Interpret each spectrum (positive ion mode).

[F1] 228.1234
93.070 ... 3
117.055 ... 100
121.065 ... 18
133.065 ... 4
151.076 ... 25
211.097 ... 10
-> The ion is C11H18NO4+. Class: Phenol ethers. Observed at 457 s.
Peak formulas, by exact mass: m/z 117.055 C5H9O3+; m/z 121.065 C8H9O+; m/z 133.065 C9H9O+ (loss of C2H9NO3); m/z 151.076 C9H11O2+ (loss of C2H7NO2); m/z 211.097 C11H15O4+ (loss of NH3)

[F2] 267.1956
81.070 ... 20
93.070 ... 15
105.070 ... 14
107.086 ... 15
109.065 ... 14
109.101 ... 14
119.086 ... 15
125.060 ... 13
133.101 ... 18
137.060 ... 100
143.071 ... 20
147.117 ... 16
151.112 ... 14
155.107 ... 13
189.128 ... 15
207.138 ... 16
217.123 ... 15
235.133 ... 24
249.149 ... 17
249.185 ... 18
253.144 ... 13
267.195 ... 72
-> The ion is C16H27O3+. Observed at 506 s.
Peak formulas, by exact mass: m/z 81.070 C6H9+; m/z 93.070 C7H9+; m/z 105.070 C8H9+; m/z 107.086 C8H11+; m/z 109.065 C7H9O+; m/z 109.101 C8H13+; m/z 119.086 C9H11+; m/z 125.060 C7H9O2+; m/z 133.101 C10H13+; m/z 137.060 C8H9O2+; m/z 143.071 C7H11O3+; m/z 147.117 C11H15+; m/z 151.112 C10H15O+; m/z 155.107 C9H15O2+; m/z 189.128 C13H17O+ (loss of C3H10O2); m/z 207.138 C13H19O2+ (loss of C3H8O); m/z 249.185 C16H25O2+ (loss of H2O); m/z 267.195 precursor

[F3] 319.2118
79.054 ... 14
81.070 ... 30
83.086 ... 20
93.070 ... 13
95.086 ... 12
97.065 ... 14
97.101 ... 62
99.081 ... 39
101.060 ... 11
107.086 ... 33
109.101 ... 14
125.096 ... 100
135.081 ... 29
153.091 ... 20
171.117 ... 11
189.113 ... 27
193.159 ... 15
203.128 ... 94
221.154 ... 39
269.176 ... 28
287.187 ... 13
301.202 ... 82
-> Ion C16H31O6+, likely [M+H]+ of C16H30O6; structure open. Class: Fatty Acyls. Observed at 483 s.
Peak formulas, by exact mass: m/z 79.054 C6H7+; m/z 81.070 C6H9+; m/z 83.086 C6H11+; m/z 93.070 C7H9+; m/z 95.086 C7H11+; m/z 97.065 C6H9O+; m/z 97.101 C7H13+; m/z 99.081 C6H11O+; m/z 101.060 C5H9O2+; m/z 107.086 C8H11+; m/z 109.101 C8H13+; m/z 125.096 C8H13O+; m/z 135.081 C9H11O+; m/z 153.091 C9H13O2+; m/z 171.117 C13H15+; m/z 189.113 C9H17O4+; m/z 193.159 C13H21O+; m/z 203.128 C10H19O4+; m/z 221.154 C14H21O2+ (loss of C2H10O4); m/z 269.176 C15H25O4+ (loss of CH6O2); m/z 287.187 C15H27O5+ (loss of CH4O); m/z 301.202 C16H29O5+ (loss of H2O)

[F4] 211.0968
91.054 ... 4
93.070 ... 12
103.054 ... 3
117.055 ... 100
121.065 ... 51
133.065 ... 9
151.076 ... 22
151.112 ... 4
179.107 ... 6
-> Ion C11H15O4+, likely [M+H]+ of C11H14O4; structure open. Class: Phenol ethers. Observed at 456 s.
Peak formulas, by exact mass: m/z 93.070 C7H9+; m/z 117.055 C5H9O3+ (loss of C6H6O); m/z 121.065 C8H9O+ (loss of C3H6O3); m/z 133.065 C9H9O+ (loss of C2H6O3); m/z 151.076 C9H11O2+ (loss of C2H4O2)

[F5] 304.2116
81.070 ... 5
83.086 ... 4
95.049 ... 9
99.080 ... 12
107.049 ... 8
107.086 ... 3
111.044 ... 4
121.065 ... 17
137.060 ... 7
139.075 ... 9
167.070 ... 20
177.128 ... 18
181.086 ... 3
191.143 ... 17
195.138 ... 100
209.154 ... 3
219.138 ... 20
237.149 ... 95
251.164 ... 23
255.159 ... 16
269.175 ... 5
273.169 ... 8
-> Ion C15H30NO5+, likely [M+NH4]+ of C15H26O5; structure open. Observed at 481 s.
Peak formulas, by exact mass: m/z 81.070 C6H9+; m/z 95.049 C6H7O+; m/z 99.080 C6H11O+; m/z 107.049 C7H7O+; m/z 121.065 C8H9O+; m/z 137.060 C8H9O2+; m/z 139.075 C8H11O2+; m/z 167.070 C9H11O3+; m/z 177.128 C12H17O+; m/z 191.143 C13H19O+; m/z 195.138 C12H19O2+; m/z 219.138 C14H19O2+ (loss of CH11NO3); m/z 237.149 C14H21O3+ (loss of CH9NO2); m/z 251.164 C15H23O3+ (loss of 2 H2O + NH3); m/z 255.159 C14H23O4+ (loss of CH7NO); m/z 269.175 C15H25O4+ (loss of H2O + NH3); m/z 273.169 C14H25O5+ (loss of CH5N)

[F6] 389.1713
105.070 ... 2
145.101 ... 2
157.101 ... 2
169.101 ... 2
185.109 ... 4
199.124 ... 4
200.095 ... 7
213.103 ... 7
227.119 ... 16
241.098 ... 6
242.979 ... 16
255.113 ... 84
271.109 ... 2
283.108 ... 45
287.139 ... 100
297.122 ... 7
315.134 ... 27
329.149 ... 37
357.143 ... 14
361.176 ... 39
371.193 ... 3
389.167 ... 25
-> Ion C20H25N2O6+, likely [M+H]+ of C20H24N2O6; structure open. Observed at 461 s.
Peak formulas, by exact mass: m/z 185.109 C12H13N2+; m/z 199.124 C13H15N2+; m/z 213.103 C13H13N2O+; m/z 227.119 C14H15N2O+; m/z 241.098 C14H13N2O2+; m/z 255.113 C15H15N2O2+; m/z 283.108 C16H15N2O3+; m/z 287.139 C16H19N2O3+; m/z 315.134 C17H19N2O4+ (loss of C3H6O2); m/z 329.149 C18H21N2O4+ (loss of C2H4O2); m/z 361.176 C19H25N2O5+ (loss of CO); m/z 389.167 precursor

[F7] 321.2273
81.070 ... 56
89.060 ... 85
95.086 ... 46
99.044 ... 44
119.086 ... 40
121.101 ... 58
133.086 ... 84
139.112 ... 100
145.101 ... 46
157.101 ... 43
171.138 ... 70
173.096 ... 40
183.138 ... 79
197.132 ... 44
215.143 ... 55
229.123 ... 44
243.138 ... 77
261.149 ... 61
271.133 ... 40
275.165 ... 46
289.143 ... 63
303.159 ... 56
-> Ion C16H33O6+, likely [M+H]+ of C16H32O6; structure open. Observed at 494 s.
Peak formulas, by exact mass: m/z 81.070 C6H9+; m/z 89.060 C4H9O2+; m/z 95.086 C7H11+; m/z 99.044 C5H7O2+; m/z 119.086 C9H11+; m/z 121.101 C9H13+; m/z 133.086 C6H13O3+; m/z 139.112 C9H15O+; m/z 145.101 C11H13+; m/z 157.101 C12H13+; m/z 171.138 C10H19O2+; m/z 173.096 C12H13O+

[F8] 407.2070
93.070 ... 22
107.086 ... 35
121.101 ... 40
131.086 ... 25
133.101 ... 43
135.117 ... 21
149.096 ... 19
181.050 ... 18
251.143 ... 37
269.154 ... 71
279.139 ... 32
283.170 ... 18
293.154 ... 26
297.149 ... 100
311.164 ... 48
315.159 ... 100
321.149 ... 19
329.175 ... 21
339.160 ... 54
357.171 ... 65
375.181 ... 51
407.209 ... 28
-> Ion C22H31O7+, likely [M+H]+ of C22H30O7; structure open. Observed at 454 s.
Peak formulas, by exact mass: m/z 93.070 C7H9+; m/z 107.086 C8H11+; m/z 121.101 C9H13+; m/z 131.086 C10H11+; m/z 133.101 C10H13+; m/z 135.117 C10H15+; m/z 149.096 C10H13O+; m/z 181.050 C9H9O4+; m/z 269.154 C18H21O2+; m/z 279.139 C19H19O2+; m/z 283.170 C19H23O2+; m/z 293.154 C20H21O2+; m/z 297.149 C19H21O3+; m/z 311.164 C20H23O3+ (loss of C2H8O4); m/z 315.159 C19H23O4+ (loss of C3H8O3); m/z 321.149 C21H21O3+ (loss of CH10O4); m/z 329.175 C20H25O4+ (loss of C2H6O3); m/z 339.160 C21H23O4+ (loss of CH8O3); m/z 357.171 C21H25O5+ (loss of CH6O2); m/z 375.181 C21H27O6+ (loss of CH4O); m/z 407.209 precursor

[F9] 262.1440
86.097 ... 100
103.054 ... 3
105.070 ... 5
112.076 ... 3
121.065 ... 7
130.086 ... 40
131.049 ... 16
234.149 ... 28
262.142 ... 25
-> The ion is C15H20NO3+. Class: Carboxylic acids and derivatives. Observed at 493 s.
Peak formulas, by exact mass: m/z 86.097 C5H12N+; m/z 105.070 C8H9+; m/z 121.065 C8H9O+; m/z 130.086 C6H12NO2+; m/z 131.049 C9H7O+; m/z 234.149 C14H20NO2+ (loss of CO); m/z 262.142 precursor

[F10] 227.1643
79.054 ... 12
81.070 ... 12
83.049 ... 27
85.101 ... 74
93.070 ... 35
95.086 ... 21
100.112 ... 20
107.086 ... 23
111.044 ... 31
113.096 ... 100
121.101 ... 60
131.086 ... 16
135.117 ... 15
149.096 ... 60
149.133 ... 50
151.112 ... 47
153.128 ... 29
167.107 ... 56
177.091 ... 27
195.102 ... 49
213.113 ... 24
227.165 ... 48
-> The ion is C13H23O3+. Observed at 525 s.
Peak formulas, by exact mass: m/z 79.054 C6H7+; m/z 81.070 C6H9+; m/z 83.049 C5H7O+; m/z 85.101 C6H13+; m/z 93.070 C7H9+; m/z 95.086 C7H11+; m/z 107.086 C8H11+; m/z 111.044 C6H7O2+; m/z 113.096 C7H13O+; m/z 121.101 C9H13+; m/z 131.086 C10H11+ (loss of C3H12O3); m/z 135.117 C10H15+ (loss of C3H8O3); m/z 149.096 C10H13O+ (loss of C3H10O2); m/z 149.133 C11H17+ (loss of C2H6O3); m/z 151.112 C10H15O+ (loss of C3H8O2); m/z 153.128 C10H17O+ (loss of C3H6O2); m/z 167.107 C10H15O2+ (loss of C3H8O); m/z 227.165 precursor

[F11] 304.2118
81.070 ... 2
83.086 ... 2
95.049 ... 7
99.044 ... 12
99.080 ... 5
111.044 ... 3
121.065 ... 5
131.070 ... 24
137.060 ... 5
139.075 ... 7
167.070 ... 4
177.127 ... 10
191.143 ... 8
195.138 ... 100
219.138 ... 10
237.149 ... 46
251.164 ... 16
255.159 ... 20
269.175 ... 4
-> Ion C15H30NO5+, likely [M+NH4]+ of C15H26O5; structure open. Observed at 502 s.
Peak formulas, by exact mass: m/z 95.049 C6H7O+; m/z 99.044 C5H7O2+; m/z 99.080 C6H11O+; m/z 121.065 C8H9O+; m/z 131.070 C6H11O3+; m/z 137.060 C8H9O2+; m/z 139.075 C8H11O2+; m/z 177.127 C12H17O+; m/z 191.143 C13H19O+; m/z 195.138 C12H19O2+; m/z 219.138 C14H19O2+ (loss of CH11NO3); m/z 237.149 C14H21O3+ (loss of CH9NO2); m/z 251.164 C15H23O3+ (loss of 2 H2O + NH3); m/z 255.159 C14H23O4+ (loss of CH7NO); m/z 269.175 C15H25O4+ (loss of H2O + NH3)

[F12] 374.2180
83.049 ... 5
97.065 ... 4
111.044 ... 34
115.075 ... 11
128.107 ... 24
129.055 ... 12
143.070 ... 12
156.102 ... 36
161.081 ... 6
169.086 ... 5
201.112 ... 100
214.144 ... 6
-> Ion formula probably C18H32NO7+. Observed at 455 s.
Peak formulas, by exact mass: m/z 83.049 C5H7O+; m/z 111.044 C6H7O2+; m/z 115.075 C6H11O2+; m/z 128.107 C7H14NO+; m/z 129.055 C6H9O3+; m/z 143.070 C7H11O3+; m/z 156.102 C8H14NO2+; m/z 161.081 C7H13O4+; m/z 169.086 C9H13O3+; m/z 201.112 C10H17O4+; m/z 214.144 C11H20NO3+

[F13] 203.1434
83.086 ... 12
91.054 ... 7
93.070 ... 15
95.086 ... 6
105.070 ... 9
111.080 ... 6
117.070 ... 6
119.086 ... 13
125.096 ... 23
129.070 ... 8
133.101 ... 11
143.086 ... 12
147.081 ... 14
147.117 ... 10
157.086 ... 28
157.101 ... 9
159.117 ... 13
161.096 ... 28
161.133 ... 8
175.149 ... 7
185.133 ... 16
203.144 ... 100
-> The ion is C14H19O+. Observed at 480 s.
Peak formulas, by exact mass: m/z 83.086 C6H11+; m/z 91.054 C7H7+; m/z 93.070 C7H9+; m/z 95.086 C7H11+; m/z 105.070 C8H9+ (loss of C6H10O); m/z 111.080 C7H11O+ (loss of C7H8); m/z 117.070 C9H9+ (loss of C5H10O); m/z 119.086 C9H11+ (loss of C5H8O); m/z 125.096 C8H13O+ (loss of C6H6); m/z 129.070 C10H9+ (loss of C4H10O); m/z 133.101 C10H13+ (loss of C4H6O); m/z 143.086 C11H11+ (loss of C3H8O); m/z 147.081 C10H11O+ (loss of C4H8); m/z 147.117 C11H15+ (loss of C3H4O); m/z 157.101 C12H13+ (loss of C2H6O); m/z 159.117 C12H15+ (loss of C2H4O); m/z 161.096 C11H13O+ (loss of C3H6); m/z 161.133 C12H17+ (loss of C2H2O); m/z 175.149 C13H19+ (loss of CO); m/z 185.133 C14H17+ (loss of H2O); m/z 203.144 precursor

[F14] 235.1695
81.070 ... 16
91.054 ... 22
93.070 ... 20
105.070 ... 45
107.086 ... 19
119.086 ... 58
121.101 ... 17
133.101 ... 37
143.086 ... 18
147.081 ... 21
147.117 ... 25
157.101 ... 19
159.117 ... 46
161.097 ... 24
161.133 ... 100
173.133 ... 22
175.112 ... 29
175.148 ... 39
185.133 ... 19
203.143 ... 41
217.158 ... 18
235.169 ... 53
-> The ion is C15H23O2+. Observed at 479 s.
Peak formulas, by exact mass: m/z 81.070 C6H9+; m/z 91.054 C7H7+; m/z 93.070 C7H9+; m/z 105.070 C8H9+; m/z 107.086 C8H11+; m/z 119.086 C9H11+; m/z 121.101 C9H13+; m/z 133.101 C10H13+; m/z 147.081 C10H11O+ (loss of C5H12O); m/z 147.117 C11H15+ (loss of C4H8O2); m/z 157.101 C12H13+ (loss of C3H10O2); m/z 159.117 C12H15+ (loss of C3H8O2); m/z 161.097 C11H13O+ (loss of C4H10O); m/z 161.133 C12H17+ (loss of C3H6O2); m/z 173.133 C13H17+ (loss of C2H6O2); m/z 175.112 C12H15O+ (loss of C3H8O); m/z 175.148 C13H19+ (loss of C2H4O2); m/z 185.133 C14H17+ (loss of CH6O2); m/z 203.143 C14H19O+ (loss of CH4O); m/z 217.158 C15H21O+ (loss of H2O); m/z 235.169 precursor

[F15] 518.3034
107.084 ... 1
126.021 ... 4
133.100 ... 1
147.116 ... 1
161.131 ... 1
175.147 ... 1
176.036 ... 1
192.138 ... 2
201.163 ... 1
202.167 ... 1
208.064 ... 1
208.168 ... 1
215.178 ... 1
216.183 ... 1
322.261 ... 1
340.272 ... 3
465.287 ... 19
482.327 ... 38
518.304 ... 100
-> No confident match or formula. Observed at 467 s.

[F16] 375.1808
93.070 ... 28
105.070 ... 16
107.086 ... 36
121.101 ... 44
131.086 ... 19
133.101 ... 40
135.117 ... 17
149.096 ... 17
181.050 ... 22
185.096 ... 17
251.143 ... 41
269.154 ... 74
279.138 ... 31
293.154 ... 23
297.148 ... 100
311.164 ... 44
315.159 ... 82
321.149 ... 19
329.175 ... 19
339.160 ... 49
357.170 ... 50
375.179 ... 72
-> The ion is C21H27O6+. Observed at 472 s.
Peak formulas, by exact mass: m/z 93.070 C7H9+; m/z 105.070 C8H9+; m/z 107.086 C8H11+; m/z 121.101 C9H13+; m/z 131.086 C10H11+; m/z 133.101 C10H13+; m/z 135.117 C10H15+; m/z 149.096 C10H13O+; m/z 181.050 C9H9O4+; m/z 185.096 C13H13O+; m/z 251.143 C18H19O+; m/z 269.154 C18H21O2+; m/z 279.138 C19H19O2+ (loss of C2H8O4); m/z 293.154 C20H21O2+ (loss of CH6O4); m/z 297.148 C19H21O3+ (loss of C2H6O3); m/z 311.164 C20H23O3+ (loss of CH2O2 + H2O); m/z 315.159 C19H23O4+ (loss of C2H4O2); m/z 321.149 C21H21O3+ (loss of 3 H2O); m/z 329.175 C20H25O4+ (loss of CH2O2); m/z 339.160 C21H23O4+ (loss of 2 H2O); m/z 357.170 C21H25O5+ (loss of H2O); m/z 375.179 precursor

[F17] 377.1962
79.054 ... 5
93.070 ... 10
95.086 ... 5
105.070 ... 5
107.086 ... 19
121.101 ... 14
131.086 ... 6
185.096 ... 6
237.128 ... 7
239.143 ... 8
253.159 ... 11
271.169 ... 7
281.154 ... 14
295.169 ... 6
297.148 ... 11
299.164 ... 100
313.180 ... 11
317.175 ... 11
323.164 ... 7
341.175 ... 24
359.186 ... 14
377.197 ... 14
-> The ion is C21H29O6+. Observed at 491 s.
Peak formulas, by exact mass: m/z 79.054 C6H7+; m/z 93.070 C7H9+; m/z 95.086 C7H11+; m/z 105.070 C8H9+; m/z 107.086 C8H11+; m/z 121.101 C9H13+; m/z 131.086 C10H11+; m/z 185.096 C13H13O+; m/z 239.143 C17H19O+; m/z 253.159 C18H21O+; m/z 271.169 C18H23O2+; m/z 281.154 C19H21O2+ (loss of C2H8O4); m/z 297.148 C19H21O3+ (loss of C2H8O3); m/z 299.164 C19H23O3+ (loss of C2H6O3); m/z 313.180 C20H25O3+ (loss of CH2O2 + H2O); m/z 317.175 C19H25O4+ (loss of C2H4O2); m/z 323.164 C21H23O3+ (loss of 3 H2O); m/z 341.175 C21H25O4+ (loss of 2 H2O); m/z 359.186 C21H27O5+ (loss of H2O); m/z 377.197 precursor

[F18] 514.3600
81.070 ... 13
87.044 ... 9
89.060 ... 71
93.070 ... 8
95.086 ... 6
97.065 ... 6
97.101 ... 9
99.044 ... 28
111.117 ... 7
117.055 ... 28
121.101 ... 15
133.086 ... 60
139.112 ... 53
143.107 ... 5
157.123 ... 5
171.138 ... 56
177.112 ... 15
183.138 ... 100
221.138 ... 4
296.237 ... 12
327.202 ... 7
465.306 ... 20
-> Ion C24H52NO10+, likely [M+NH4]+ of C24H48O10; structure open. Class: Fatty Acyls. Observed at 512 s.
Peak formulas, by exact mass: m/z 81.070 C6H9+; m/z 87.044 C4H7O2+; m/z 89.060 C4H9O2+; m/z 93.070 C7H9+; m/z 95.086 C7H11+; m/z 97.065 C6H9O+; m/z 97.101 C7H13+; m/z 99.044 C5H7O2+; m/z 111.117 C8H15+; m/z 117.055 C5H9O3+; m/z 121.101 C9H13+; m/z 133.086 C6H13O3+; m/z 139.112 C9H15O+; m/z 143.107 C8H15O2+; m/z 157.123 C9H17O2+; m/z 171.138 C10H19O2+; m/z 177.112 C8H17O4+; m/z 183.138 C11H19O2+; m/z 221.138 C10H21O5+; m/z 327.202 C14H31O8+; m/z 465.306 C23H45O9+ (loss of CH7NO)
Possible structures for C24H48O10 [M+NH4]+ (probability): COC(=O)CCCCCCCCOCCOCCOCCOCCOCCOCCOCCO (in silico), p=0.10; none of these, p=0.90

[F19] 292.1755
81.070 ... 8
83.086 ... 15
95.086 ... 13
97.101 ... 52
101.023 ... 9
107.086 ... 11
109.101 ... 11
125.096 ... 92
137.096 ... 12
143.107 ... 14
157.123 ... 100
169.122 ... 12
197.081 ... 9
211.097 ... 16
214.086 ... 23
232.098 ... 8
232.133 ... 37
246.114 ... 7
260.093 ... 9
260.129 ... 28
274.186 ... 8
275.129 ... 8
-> Ion C13H26NO6+, likely [M+NH4]+ of C13H22O6; structure open. Class: Fatty Acyls. Observed at 464 s.
Peak formulas, by exact mass: m/z 81.070 C6H9+; m/z 83.086 C6H11+; m/z 95.086 C7H11+; m/z 97.101 C7H13+; m/z 101.023 C4H5O3+; m/z 107.086 C8H11+; m/z 109.101 C8H13+; m/z 125.096 C8H13O+; m/z 137.096 C9H13O+; m/z 143.107 C8H15O2+; m/z 157.123 C9H17O2+; m/z 169.122 C10H17O2+; m/z 197.081 C10H13O4+ (loss of C3H13NO2); m/z 211.097 C11H15O4+ (loss of C2H11NO2)

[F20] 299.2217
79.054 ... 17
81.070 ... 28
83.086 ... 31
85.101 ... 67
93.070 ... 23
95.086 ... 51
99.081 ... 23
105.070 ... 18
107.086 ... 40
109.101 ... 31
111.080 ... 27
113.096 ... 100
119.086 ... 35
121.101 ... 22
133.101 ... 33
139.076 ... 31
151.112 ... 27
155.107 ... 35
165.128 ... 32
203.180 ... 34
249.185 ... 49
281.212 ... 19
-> Ion C17H31O4+, likely [M+H]+ of C17H30O4; structure open. Observed at 507 s.
Peak formulas, by exact mass: m/z 79.054 C6H7+; m/z 81.070 C6H9+; m/z 83.086 C6H11+; m/z 85.101 C6H13+; m/z 93.070 C7H9+; m/z 95.086 C7H11+; m/z 99.081 C6H11O+; m/z 105.070 C8H9+; m/z 107.086 C8H11+; m/z 109.101 C8H13+; m/z 111.080 C7H11O+; m/z 113.096 C7H13O+; m/z 119.086 C9H11+; m/z 121.101 C9H13+; m/z 133.101 C10H13+; m/z 139.076 C8H11O2+; m/z 151.112 C10H15O+; m/z 155.107 C9H15O2+; m/z 165.128 C11H17O+; m/z 203.180 C15H23+ (loss of C2H8O4); m/z 249.185 C16H25O2+ (loss of CH6O2); m/z 281.212 C17H29O3+ (loss of H2O)

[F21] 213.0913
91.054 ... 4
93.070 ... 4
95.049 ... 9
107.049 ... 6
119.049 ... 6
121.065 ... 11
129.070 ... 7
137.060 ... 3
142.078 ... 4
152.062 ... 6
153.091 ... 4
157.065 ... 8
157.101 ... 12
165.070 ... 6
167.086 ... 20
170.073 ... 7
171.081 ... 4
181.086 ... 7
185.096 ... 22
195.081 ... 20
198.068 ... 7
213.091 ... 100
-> The ion is C14H13O2+. Observed at 466 s.
Peak formulas, by exact mass: m/z 91.054 C7H7+; m/z 93.070 C7H9+; m/z 95.049 C6H7O+; m/z 107.049 C7H7O+; m/z 119.049 C8H7O+ (loss of C6H6O); m/z 121.065 C8H9O+ (loss of C6H4O); m/z 129.070 C10H9+ (loss of C4H4O2); m/z 137.060 C8H9O2+ (loss of C6H4); m/z 142.078 C11H10+•; m/z 152.062 C12H8+•; m/z 157.065 C11H9O+ (loss of C3H4O); m/z 157.101 C12H13+ (loss of C2O2); m/z 165.070 C13H9+ (loss of CH4O2); m/z 167.086 C13H11+ (loss of CH2O2); m/z 170.073 C12H10O+•; m/z 171.081 C12H11O+ (loss of C2H2O); m/z 185.096 C13H13O+ (loss of CO); m/z 195.081 C14H11O+ (loss of H2O); m/z 198.068 C13H10O2+•; m/z 213.091 precursor

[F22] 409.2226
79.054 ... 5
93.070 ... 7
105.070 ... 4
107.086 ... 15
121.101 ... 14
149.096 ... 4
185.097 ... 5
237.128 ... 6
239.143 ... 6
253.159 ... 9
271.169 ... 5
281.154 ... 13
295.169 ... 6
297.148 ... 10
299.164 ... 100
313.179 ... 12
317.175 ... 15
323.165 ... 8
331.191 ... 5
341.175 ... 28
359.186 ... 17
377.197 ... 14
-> Ion C22H33O7+, likely [M+H]+ of C22H32O7; structure open. Observed at 471 s.
Peak formulas, by exact mass: m/z 79.054 C6H7+; m/z 93.070 C7H9+; m/z 105.070 C8H9+; m/z 107.086 C8H11+; m/z 121.101 C9H13+; m/z 149.096 C10H13O+; m/z 185.097 C13H13O+; m/z 271.169 C18H23O2+; m/z 281.154 C19H21O2+; m/z 295.169 C20H23O2+; m/z 297.148 C19H21O3+; m/z 299.164 C19H23O3+; m/z 317.175 C19H25O4+ (loss of C3H8O3); m/z 323.165 C21H23O3+ (loss of CH10O4); m/z 331.191 C20H27O4+ (loss of C2H6O3); m/z 341.175 C21H25O4+ (loss of CH8O3); m/z 359.186 C21H27O5+ (loss of CH6O2); m/z 377.197 C21H29O6+ (loss of CH4O)

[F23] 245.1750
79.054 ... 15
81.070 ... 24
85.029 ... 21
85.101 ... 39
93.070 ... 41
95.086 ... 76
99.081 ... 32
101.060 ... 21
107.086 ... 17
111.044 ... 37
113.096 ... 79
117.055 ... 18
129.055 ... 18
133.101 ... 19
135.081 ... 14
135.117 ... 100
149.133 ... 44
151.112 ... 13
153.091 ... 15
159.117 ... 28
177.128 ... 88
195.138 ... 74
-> Ion C13H25O4+, likely [M+H]+ of C13H24O4; structure open. Observed at 489 s.
Peak formulas, by exact mass: m/z 79.054 C6H7+; m/z 81.070 C6H9+; m/z 85.029 C4H5O2+; m/z 85.101 C6H13+; m/z 93.070 C7H9+; m/z 95.086 C7H11+; m/z 99.081 C6H11O+; m/z 101.060 C5H9O2+; m/z 107.086 C8H11+; m/z 111.044 C6H7O2+; m/z 113.096 C7H13O+; m/z 117.055 C5H9O3+; m/z 129.055 C6H9O3+; m/z 133.101 C10H13+; m/z 135.117 C10H15+; m/z 149.133 C11H17+ (loss of C2H8O4); m/z 151.112 C10H15O+ (loss of C3H10O3); m/z 159.117 C12H15+ (loss of CH10O4); m/z 177.128 C12H17O+ (loss of CH8O3); m/z 195.138 C12H19O2+ (loss of CH6O2)

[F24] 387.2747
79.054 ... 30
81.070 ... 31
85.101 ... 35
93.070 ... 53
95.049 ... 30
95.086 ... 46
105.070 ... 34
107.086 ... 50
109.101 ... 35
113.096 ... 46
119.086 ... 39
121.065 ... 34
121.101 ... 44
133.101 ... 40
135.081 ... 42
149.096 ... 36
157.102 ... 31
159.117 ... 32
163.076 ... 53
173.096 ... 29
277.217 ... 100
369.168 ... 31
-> The ion is C21H39O6+. Another ion of the same compound would help confirm this. Observed at 460 s.
Peak formulas, by exact mass: m/z 79.054 C6H7+; m/z 81.070 C6H9+; m/z 85.101 C6H13+; m/z 93.070 C7H9+; m/z 95.049 C6H7O+; m/z 95.086 C7H11+; m/z 105.070 C8H9+; m/z 107.086 C8H11+; m/z 109.101 C8H13+; m/z 113.096 C7H13O+; m/z 119.086 C9H11+; m/z 121.065 C8H9O+; m/z 121.101 C9H13+; m/z 133.101 C10H13+; m/z 135.081 C9H11O+; m/z 149.096 C10H13O+; m/z 157.102 C12H13+; m/z 159.117 C12H15+; m/z 163.076 C10H11O2+; m/z 173.096 C12H13O+; m/z 277.217 C18H29O2+

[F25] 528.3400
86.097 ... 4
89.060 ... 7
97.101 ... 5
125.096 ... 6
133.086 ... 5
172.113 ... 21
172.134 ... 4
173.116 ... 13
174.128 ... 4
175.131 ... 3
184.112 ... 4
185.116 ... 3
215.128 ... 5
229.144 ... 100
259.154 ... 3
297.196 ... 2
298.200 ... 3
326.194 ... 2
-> The ion is C24H50NO11+. Observed at 475 s.
Peak formulas, by exact mass: m/z 89.060 C4H9O2+; m/z 97.101 C7H13+; m/z 125.096 C8H13O+; m/z 133.086 C6H13O3+; m/z 172.113 C12H14N+; m/z 215.128 C11H19O4+; m/z 229.144 C12H21O4+

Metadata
Source given for the study: environmental samples
Instrument: Q Exactive
Material: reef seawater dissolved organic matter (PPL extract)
Extract: solid-phase extraction (PPL)
Setting: coral reef, Moorea
Dataset: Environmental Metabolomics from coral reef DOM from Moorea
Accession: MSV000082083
